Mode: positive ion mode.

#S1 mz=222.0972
Masse 74.060, Int. 191 C3H8NO+; Masse 84.044, Int. 280 C4H6NO+; Masse 126.055, Int. 661 C6H8NO2+; Masse 138.055, Int. 999 C7H8NO2+; Masse 144.066, Int. 455 C6H10NO3+; Masse 158.081, Int. 188 C7H12NO3+; Masse 159.076, Int. 143; Masse 168.065, Int. 253 C8H10NO3+; Masse 186.076, Int. 565 C8H12NO4+; Masse 204.087, Int. 382 C8H14NO5+
Assignment: Likely formula C8H15NO6 ([M+H]+, ion C8H16NO6+). Class: Organooxygen compounds. RT = 19 s.
Chance of each structure for C8H15NO6 [M+H]+: N-Acetyl-D-Mannosamine, CC(=O)NC(C=O)C(O)C(O)C(O)CO: 11%; N-acetylglucosamine, CC(=O)NC1C(O)OC(CO)C(O)C1O: 10%; CN(C=O)C1C(O)OC(CO)C(O)C1O: 4%; other: 75%

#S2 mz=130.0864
Masse 70.065, Int. 938 C4H8N+; Masse 72.937, Int. 170; Masse 74.024, Int. 88 C2H4NO2+; Masse 86.096, Int. 999 C5H12N+; Masse 90.948, Int. 88; Masse 99.003, Int. 111; Masse 113.964, Int. 97; Masse 115.087, Int. 74; Masse 116.071, Int. 472 C5H10NO2+; Masse 122.019, Int. 220
Assignment: The ion is C6H12NO2+. RT = 16 s

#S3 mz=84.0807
Masse 56.050, Int. 355 C3H6N+; Masse 57.034, Int. 22; Masse 57.053, Int. 15; Masse 57.070, Int. 27 C4H9+; Masse 65.039, Int. 36; Masse 67.054, Int. 390 C5H7+; Masse 68.050, Int. 15; Masse 68.058, Int. 24; Masse 69.058, Int. 93; Masse 84.081, Int. 999 C5H10N+ precursor
Assignment: The ion is C5H10N+. RT = 17 s

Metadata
Organism: Mus musculus
Instrument: Q Exactive
Preparation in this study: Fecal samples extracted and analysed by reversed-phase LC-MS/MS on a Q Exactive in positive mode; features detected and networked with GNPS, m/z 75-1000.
Material: feces
Medium: high-fat diet
Health: healthy
Treatment: air (control)
Method: RPLC positive mode Q Exactive
Time: age 15 weeks
Genotype: Ldlr knockout
Dataset: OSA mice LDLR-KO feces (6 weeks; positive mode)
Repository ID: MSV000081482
